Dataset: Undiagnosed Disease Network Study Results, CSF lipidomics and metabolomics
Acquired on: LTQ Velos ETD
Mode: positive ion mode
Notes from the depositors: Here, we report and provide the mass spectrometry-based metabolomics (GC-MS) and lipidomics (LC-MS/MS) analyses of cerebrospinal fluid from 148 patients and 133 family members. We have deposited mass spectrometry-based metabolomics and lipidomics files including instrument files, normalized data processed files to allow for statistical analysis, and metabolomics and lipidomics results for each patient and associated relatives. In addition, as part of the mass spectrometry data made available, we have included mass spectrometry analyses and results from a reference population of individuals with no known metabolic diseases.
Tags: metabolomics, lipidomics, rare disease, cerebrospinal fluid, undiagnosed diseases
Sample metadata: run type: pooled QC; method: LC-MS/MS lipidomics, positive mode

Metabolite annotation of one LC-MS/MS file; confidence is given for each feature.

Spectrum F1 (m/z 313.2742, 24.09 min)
313.275 999 (C19H37O3+ (precursor))
257.249 118 (C16H33O2+)
95.086 112 (C7H11+)
109.101 87 (C8H13+)
123.117 44 (C9H15+)
239.237 39 (C16H31O+)
97.101 38 (C7H13+)
137.133 18 (C10H17+)
103.076 16 (C5H11O2+)
111.117 12 (C8H15+)
221.227 10 (C16H29+)
117.091 9 (C6H13O2+)
151.149 8 (C11H19+)
165.164 6 (C12H21+)
125.133 6 (C9H17+)
187.169 6 (C11H23O2+)
159.139 5 (C9H19O2+)
Assignment: The ion is C19H37O3+. Class: Glycerolipids. Estimated probability 1.00.

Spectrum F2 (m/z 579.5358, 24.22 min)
579.537 999 (C37H71O4+ (precursor))
95.086 281 (C7H11+)
109.101 221 (C8H13+)
123.117 140 (C9H15+)
97.101 124 (C7H13+)
239.238 108 (C16H31O+)
137.133 70 (C10H17+)
111.117 62 (C8H15+)
267.269 62 (C18H35O+)
151.149 31 (C11H19+)
221.227 21 (C16H29+)
125.133 21 (C9H17+)
249.258 19 (C18H33+)
165.164 19 (C12H21+)
Assignment: The ion is C37H71O4+. Estimated probability 1.00.

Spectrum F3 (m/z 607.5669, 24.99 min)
607.568 999 (C39H75O4+ (precursor))
95.086 268 (C7H11+)
109.101 195 (C8H13+)
97.101 136 (C7H13+)
267.269 134 (C18H35O+)
123.117 123 (C9H15+)
111.117 87 (C8H15+)
137.133 59 (C10H17+)
249.258 40 (C18H33+)
151.149 28 (C11H19+)
125.133 19 (C9H17+)
179.180 12 (C13H23+)
165.164 12 (C12H21+)
Assignment: The ion is C39H75O4+. Estimated probability 1.00.

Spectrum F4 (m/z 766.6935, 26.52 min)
493.426 999 (C31H57O4+)
467.411 858 (C29H55O4+)
521.458 805 (C33H61O4+)
549.490 764 (C35H65O4+)
398.339 729
495.442 525 (C31H59O4+)
95.086 483 (C7H11+)
577.521 401 (C37H69O4+)
109.101 323 (C8H13+)
132.077 257
123.117 178 (C9H15+)
265.253 172 (C18H33O+)
135.117 168 (C10H15+)
183.175 163 (C12H23O+)
97.101 150 (C7H13+)
121.101 134 (C9H13+)
523.474 132 (C33H63O4+)
211.207 122 (C14H27O+)
239.238 114 (C16H31O+)
137.133 110 (C10H17+)
111.117 108 (C8H15+)
155.143 103 (C10H19O+)
237.222 90 (C16H29O+)
149.133 82 (C11H17+)
165.164 59 (C12H21+)
219.211 58 (C16H27+)
247.242 52 (C18H31+)
369.353 50 (C27H45+)
Assignment: triacylglycerol; TG 44:1; C47H88O6; [M+NH4]+. Only the total of carbons and double bonds is known.

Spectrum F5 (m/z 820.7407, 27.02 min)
521.457 999 (C33H61O4+)
549.489 667 (C35H65O4+)
547.474 406 (C35H63O4+)
603.538 294 (C39H71O4+)
575.506 252 (C37H67O4+)
265.254 161 (C18H33O+)
95.086 152 (C7H11+)
109.101 120 (C8H13+)
237.222 112 (C16H29O+)
121.102 108 (C9H13+)
135.118 89 (C10H15+)
577.521 80 (C37H69O4+)
123.117 74 (C9H15+)
97.101 68 (C7H13+)
149.132 62 (C11H17+)
111.117 52 (C8H15+)
339.289 41 (C21H39O3+)
Assignment: [M+NH4]+ of TG 48:2, C51H94O6 (rule-based lipid annotation).
